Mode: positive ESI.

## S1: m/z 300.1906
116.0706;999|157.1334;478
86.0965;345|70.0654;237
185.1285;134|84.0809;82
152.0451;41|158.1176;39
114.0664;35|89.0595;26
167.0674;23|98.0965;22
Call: Likely formula C14H25N3O4 ([M+H]+, ion C14H26N3O4+). Class: Carboxylic acids and derivatives. Elutes at 1.4 min.
Structure candidates for C14H25N3O4 [M+H]+, most likely first: Ala-Ile-Pro, CCC(C)C(NC(=O)C(C)N)C(=O)N1CCCC1C(=O)O: 0.34 | Ala-Leu-Pro, CC(C)CC(NC(=O)C(C)N)C(=O)N1CCCC1C(=O)O: 0.09 | Leu-Ala-Pro, CC(C)CC(N)C(=O)NC(C)C(=O)N1CCCC1C(=O)O: 0.04 | none of these: 0.53
Peak formulas, by exact mass: 70.0654 = C4H8N+ | 84.0809 = C5H10N+ | 86.0965 = C5H12N+ | 116.0706 = C5H10NO2+ | 152.0451 = C6H6N3O2+ | 157.1334 = C8H17N2O+ | 185.1285 = C9H17N2O2+

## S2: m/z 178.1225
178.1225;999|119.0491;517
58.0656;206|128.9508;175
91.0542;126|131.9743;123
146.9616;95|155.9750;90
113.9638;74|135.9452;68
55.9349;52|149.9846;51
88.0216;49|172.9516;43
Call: The ion is C11H16NO+. Elutes at 1.4 min.
Structure candidates for C11H16NO [M]+, most likely first: (2-formylphenyl)methyl-trimethylazanium, C[N+](C)(C)Cc1ccccc1C=O: 0.28 | trimethyl(phenacyl)azanium, C[N+](C)(C)CC(=O)c1ccccc1: 0.17 | (3-formylphenyl)methyl-trimethylazanium, C[N+](C)(C)Cc1cccc(C=O)c1: 0.11 | (4-formylphenyl)methyl-trimethylazanium, C[N+](C)(C)Cc1ccc(C=O)cc1: 0.07 | none of these: 0.37
Peak formulas, by exact mass: 58.0656 = C3H8N+ | 91.0542 = C7H7+ (loss of C4H9NO) | 119.0491 = C8H7O+ (loss of C3H9N) | 178.1225 = precursor

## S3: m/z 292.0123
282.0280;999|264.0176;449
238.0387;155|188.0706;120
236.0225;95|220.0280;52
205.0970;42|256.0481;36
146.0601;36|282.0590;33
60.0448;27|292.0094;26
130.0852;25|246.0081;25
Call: Unknown. Elutes at 1.5 min.

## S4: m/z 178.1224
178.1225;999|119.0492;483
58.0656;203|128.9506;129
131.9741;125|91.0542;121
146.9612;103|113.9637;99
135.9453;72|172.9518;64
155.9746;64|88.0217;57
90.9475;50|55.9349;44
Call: The ion is C11H16NO+. Elutes at 1.6 min.
Structure candidates for C11H16NO [M]+, most likely first: (2-formylphenyl)methyl-trimethylazanium, C[N+](C)(C)Cc1ccccc1C=O: 0.30 | (3-formylphenyl)methyl-trimethylazanium, C[N+](C)(C)Cc1cccc(C=O)c1: 0.27 | trimethyl(phenacyl)azanium, C[N+](C)(C)CC(=O)c1ccccc1: 0.10 | (4-formylphenyl)methyl-trimethylazanium, C[N+](C)(C)Cc1ccc(C=O)cc1: 0.08 | none of these: 0.25
Peak formulas, by exact mass: 58.0656 = C3H8N+ | 91.0542 = C7H7+ (loss of C4H9NO) | 119.0492 = C8H7O+ (loss of C3H9N) | 178.1225 = precursor

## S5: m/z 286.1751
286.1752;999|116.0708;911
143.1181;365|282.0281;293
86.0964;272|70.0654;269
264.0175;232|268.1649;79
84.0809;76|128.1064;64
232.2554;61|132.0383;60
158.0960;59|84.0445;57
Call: Likely formula C13H23N3O4 ([M+H]+, ion C13H24N3O4+). Elutes at 1.7 min.
Structure candidates for C13H23N3O4 [M+H]+, most likely first: Gly-Ile-Pro, CCC(C)C(NC(=O)CN)C(=O)N1CCCC1C(=O)O: 0.46 | Gly-Leu-Pro, CC(C)CC(NC(=O)CN)C(=O)N1CCCC1C(=O)O: 0.04 | none of these: 0.50
Peak formulas, by exact mass: 70.0654 = C4H8N+ | 84.0445 = C4H6NO+ | 84.0809 = C5H10N+ | 86.0964 = C5H12N+ | 116.0708 = C5H10NO2+ | 128.1064 = C7H14NO+ | 143.1181 = C7H15N2O+ | 158.0960 = C11H12N+ | 268.1649 = C13H22N3O3+ (loss of H2O) | 286.1752 = precursor

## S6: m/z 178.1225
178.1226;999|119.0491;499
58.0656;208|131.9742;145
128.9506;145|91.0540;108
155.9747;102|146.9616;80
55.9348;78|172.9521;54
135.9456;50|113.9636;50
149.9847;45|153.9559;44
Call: The ion is C11H16NO+. Elutes at 1.7 min.
Structure candidates for C11H16NO [M]+, most likely first: (2-formylphenyl)methyl-trimethylazanium, C[N+](C)(C)Cc1ccccc1C=O: 0.30 | (3-formylphenyl)methyl-trimethylazanium, C[N+](C)(C)Cc1cccc(C=O)c1: 0.27 | trimethyl(phenacyl)azanium, C[N+](C)(C)CC(=O)c1ccccc1: 0.10 | (4-formylphenyl)methyl-trimethylazanium, C[N+](C)(C)Cc1ccc(C=O)cc1: 0.08 | none of these: 0.25
Peak formulas, by exact mass: 58.0656 = C3H8N+ | 91.0540 = C7H7+ (loss of C4H9NO) | 119.0491 = C8H7O+ (loss of C3H9N) | 178.1226 = precursor

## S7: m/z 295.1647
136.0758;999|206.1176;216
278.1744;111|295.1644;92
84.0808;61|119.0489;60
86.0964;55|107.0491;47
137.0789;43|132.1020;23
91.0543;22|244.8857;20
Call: Level 3: C15H22N2O4 | [M+H]+ | H-Tyr-Ile-OH or isomer | CCC(C)C(NC(=O)C(N)Cc1ccc(O)cc1)C(=O)O The isomer H-Tyr-Leu-OH (CC(C)CC(NC(=O)C(N)Cc1ccc(O)cc1)C(=O)O) fits about as well. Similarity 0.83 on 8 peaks. Elutes at 1.8 min.
Peak formulas, by exact mass: 86.0964 = C5H12N+ | 91.0543 = C7H7+ | 119.0489 = C8H7O+ | 132.1020 = C6H14NO2+ | 136.0758 = C8H10NO+ | 295.1644 = precursor

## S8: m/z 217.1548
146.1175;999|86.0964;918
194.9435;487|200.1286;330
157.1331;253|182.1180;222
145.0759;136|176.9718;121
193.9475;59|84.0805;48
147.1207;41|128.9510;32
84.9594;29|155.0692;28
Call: Likely formula C10H20N2O3 ([M+H]+, ion C10H21N2O3+). Elutes at 1.8 min.
Peak formulas, by exact mass: 84.0805 = C5H10N+ | 86.0964 = C5H12N+ | 146.1175 = C7H16NO2+ (loss of C3H5NO) | 157.1331 = C8H17N2O+ (loss of C2H4O2) | 182.1180 = C10H16NO2+ (loss of H2O + NH3) | 200.1286 = C10H18NO3+ (loss of NH3)

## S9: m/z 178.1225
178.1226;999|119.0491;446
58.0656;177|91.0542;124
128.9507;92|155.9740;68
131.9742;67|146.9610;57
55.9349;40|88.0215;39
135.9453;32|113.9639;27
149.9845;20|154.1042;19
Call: The ion is C11H16NO+. Elutes at 2.1 min.
Structure candidates for C11H16NO [M]+, most likely first: (2-formylphenyl)methyl-trimethylazanium, C[N+](C)(C)Cc1ccccc1C=O: 0.28 | trimethyl(phenacyl)azanium, C[N+](C)(C)CC(=O)c1ccccc1: 0.17 | (3-formylphenyl)methyl-trimethylazanium, C[N+](C)(C)Cc1cccc(C=O)c1: 0.11 | (4-formylphenyl)methyl-trimethylazanium, C[N+](C)(C)Cc1ccc(C=O)cc1: 0.07 | none of these: 0.37
Peak formulas, by exact mass: 58.0656 = C3H8N+ | 91.0542 = C7H7+ (loss of C4H9NO) | 119.0491 = C8H7O+ (loss of C3H9N) | 178.1226 = precursor

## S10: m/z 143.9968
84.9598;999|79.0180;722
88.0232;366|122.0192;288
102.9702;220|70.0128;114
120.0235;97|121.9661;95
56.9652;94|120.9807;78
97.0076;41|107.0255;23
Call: Not annotated. Elutes at 2.4 min.

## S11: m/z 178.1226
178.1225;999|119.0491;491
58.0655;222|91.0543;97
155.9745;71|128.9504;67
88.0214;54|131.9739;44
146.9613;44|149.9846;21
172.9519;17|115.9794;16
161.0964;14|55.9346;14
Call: The ion is C11H16NO+. Elutes at 2.8 min.
Structure candidates for C11H16NO [M]+, most likely first: (2-formylphenyl)methyl-trimethylazanium, C[N+](C)(C)Cc1ccccc1C=O: 0.28 | trimethyl(phenacyl)azanium, C[N+](C)(C)CC(=O)c1ccccc1: 0.17 | (3-formylphenyl)methyl-trimethylazanium, C[N+](C)(C)Cc1cccc(C=O)c1: 0.11 | (4-formylphenyl)methyl-trimethylazanium, C[N+](C)(C)Cc1ccc(C=O)cc1: 0.07 | none of these: 0.37
Peak formulas, by exact mass: 58.0655 = C3H8N+ | 91.0543 = C7H7+ (loss of C4H9NO) | 119.0491 = C8H7O+ (loss of C3H9N) | 178.1225 = precursor

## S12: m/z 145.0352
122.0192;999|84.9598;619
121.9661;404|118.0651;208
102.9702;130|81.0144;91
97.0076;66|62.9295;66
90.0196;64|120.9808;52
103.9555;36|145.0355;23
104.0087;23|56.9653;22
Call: Not annotated. Elutes at 3.0 min.

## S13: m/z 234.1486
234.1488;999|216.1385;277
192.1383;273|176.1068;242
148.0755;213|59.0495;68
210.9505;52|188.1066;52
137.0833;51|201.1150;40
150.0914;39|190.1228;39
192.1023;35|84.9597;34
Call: The ion is C14H20NO2+. Elutes at 3.3 min.
Peak formulas, by exact mass: 59.0495 = C3H7O+ | 137.0833 = C8H11NO+• | 148.0755 = C9H10NO+ (loss of C5H10O) | 150.0914 = C9H12NO+ (loss of C5H8O) | 176.1068 = C11H14NO+ (loss of C3H6O) | 188.1066 = C12H14NO+ (loss of C2H6O) | 190.1228 = C12H16NO+ (loss of C2H4O) | 192.1023 = C11H14NO2+ (loss of C3H6) | 192.1383 = C12H18NO+ (loss of C2H2O) | 201.1150 = C13H15NO+• | 216.1385 = C14H18NO+ (loss of H2O) | 234.1488 = precursor

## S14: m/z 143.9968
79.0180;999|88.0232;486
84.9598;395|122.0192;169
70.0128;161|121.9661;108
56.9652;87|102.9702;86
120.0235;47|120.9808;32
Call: No confident match or formula. Elutes at 3.3 min.

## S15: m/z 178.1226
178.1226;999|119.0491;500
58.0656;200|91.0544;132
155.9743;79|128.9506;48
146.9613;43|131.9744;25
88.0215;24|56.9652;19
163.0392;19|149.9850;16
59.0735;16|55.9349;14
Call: The ion is C11H16NO+. Elutes at 3.3 min.
Structure candidates for C11H16NO [M]+, most likely first: (2-formylphenyl)methyl-trimethylazanium, C[N+](C)(C)Cc1ccccc1C=O: 0.28 | trimethyl(phenacyl)azanium, C[N+](C)(C)CC(=O)c1ccccc1: 0.17 | (3-formylphenyl)methyl-trimethylazanium, C[N+](C)(C)Cc1cccc(C=O)c1: 0.11 | (4-formylphenyl)methyl-trimethylazanium, C[N+](C)(C)Cc1ccc(C=O)cc1: 0.07 | none of these: 0.37
Peak formulas, by exact mass: 58.0656 = C3H8N+ | 91.0544 = C7H7+ (loss of C4H9NO) | 119.0491 = C8H7O+ (loss of C3H9N) | 178.1226 = precursor

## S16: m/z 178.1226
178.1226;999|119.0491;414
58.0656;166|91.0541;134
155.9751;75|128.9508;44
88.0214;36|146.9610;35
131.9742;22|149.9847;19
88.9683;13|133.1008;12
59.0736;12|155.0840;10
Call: The ion is C11H16NO+. Elutes at 3.5 min.
Structure candidates for C11H16NO [M]+, most likely first: (2-formylphenyl)methyl-trimethylazanium, C[N+](C)(C)Cc1ccccc1C=O: 0.28 | trimethyl(phenacyl)azanium, C[N+](C)(C)CC(=O)c1ccccc1: 0.17 | (3-formylphenyl)methyl-trimethylazanium, C[N+](C)(C)Cc1cccc(C=O)c1: 0.11 | (4-formylphenyl)methyl-trimethylazanium, C[N+](C)(C)Cc1ccc(C=O)cc1: 0.07 | none of these: 0.37
Peak formulas, by exact mass: 58.0656 = C3H8N+ | 91.0541 = C7H7+ (loss of C4H9NO) | 119.0491 = C8H7O+ (loss of C3H9N) | 178.1226 = precursor

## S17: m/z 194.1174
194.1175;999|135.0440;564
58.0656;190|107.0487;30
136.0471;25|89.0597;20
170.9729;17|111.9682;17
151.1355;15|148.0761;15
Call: The ion is C11H16NO2+. Possibly formed in the source. Elutes at 3.5 min.
Peak formulas, by exact mass: 58.0656 = C3H8N+ | 107.0487 = C7H7O+ (loss of C4H9NO) | 135.0440 = C8H7O2+ (loss of C3H9N) | 194.1175 = precursor

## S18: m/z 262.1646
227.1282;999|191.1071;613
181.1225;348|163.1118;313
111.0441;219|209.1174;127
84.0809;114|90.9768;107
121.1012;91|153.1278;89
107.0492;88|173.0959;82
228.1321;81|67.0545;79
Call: Likely formula C12H20O5 ([M+NH4]+, ion C12H24NO5+). Elutes at 3.6 min.
Structure candidates for C12H20O5 [M+NH4]+, most likely first: 4-Oxododecanedioic acid, O=C(O)CCCCCCCC(=O)CCC(=O)O: 0.30 | 6-Oxododecanedioic acid, O=C(O)CCCCCC(=O)CCCCC(=O)O: 0.04 | none of these: 0.66
Peak formulas, by exact mass: 67.0545 = C5H7+ | 107.0492 = C7H7O+ | 111.0441 = C6H7O2+ | 121.1012 = C9H13+ | 153.1278 = C10H17O+ | 163.1118 = C11H15O+ (loss of CH9NO4) | 173.0959 = C12H13O+ (loss of H11NO4) | 181.1225 = C11H17O2+ (loss of CH7NO3) | 191.1071 = C12H15O2+ (loss of H9NO3) | 209.1174 = C12H17O3+ (loss of 2 H2O + NH3) | 227.1282 = C12H19O4+ (loss of H2O + NH3)

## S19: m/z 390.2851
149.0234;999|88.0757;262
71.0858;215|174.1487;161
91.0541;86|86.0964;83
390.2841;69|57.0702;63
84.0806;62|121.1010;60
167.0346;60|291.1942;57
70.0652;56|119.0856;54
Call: The ion is C20H40NO6+. This ion alone may not settle the call. Elutes at 3.6 min.
Peak formulas, by exact mass: 57.0702 = C4H9+ | 70.0652 = C4H8N+ | 71.0858 = C5H11+ | 84.0806 = C5H10N+ | 86.0964 = C5H12N+ | 88.0757 = C4H10NO+ | 91.0541 = C7H7+ | 119.0856 = C9H11+ | 121.1010 = C9H13+ | 149.0234 = C8H5O3+ | 167.0346 = C8H7O4+ | 174.1487 = C9H20NO2+ | 291.1942 = C18H27O3+ (loss of C2H13NO3) | 390.2841 = precursor

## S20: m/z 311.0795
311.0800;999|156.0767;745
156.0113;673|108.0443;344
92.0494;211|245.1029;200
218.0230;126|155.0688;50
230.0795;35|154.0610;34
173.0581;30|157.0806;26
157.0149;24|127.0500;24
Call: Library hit: Sulfadimethoxine; C12H14N4O4S; [M+H]+; c1cc(S(=O)(=O)Nc2cc(OC)nc(OC)n2)ccc1N. Alternative with the same formula: Sulfadoxine (COc1ncnc(NS(=O)(=O)c2ccc(N)cc2)c1OC). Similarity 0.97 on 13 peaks. Elutes at 3.6 min.
Peak formulas, by exact mass: 92.0494 = C6H6N+ | 108.0443 = C6H6NO+ | 127.0500 = C5H7N2O2+ | 154.0610 = C6H8N3O2+ | 156.0113 = C6H6NO2S+ | 156.0767 = C6H10N3O2+ | 218.0230 = C6H8N3O4S+ (loss of C6H7N) | 245.1029 = C12H13N4O2+ (loss of H2O2S) | 311.0800 = precursor

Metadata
Species: Mus musculus
MS platform: Q Exactive
Preparation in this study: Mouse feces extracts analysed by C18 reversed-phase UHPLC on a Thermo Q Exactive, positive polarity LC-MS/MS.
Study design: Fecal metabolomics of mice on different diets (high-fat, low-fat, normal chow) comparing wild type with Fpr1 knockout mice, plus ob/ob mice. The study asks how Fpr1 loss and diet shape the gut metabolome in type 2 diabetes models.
Material: feces
Medium: normal chow diet
Genotype: ob/ob leptin-deficient
Study: SEED - Fpr1
Accession: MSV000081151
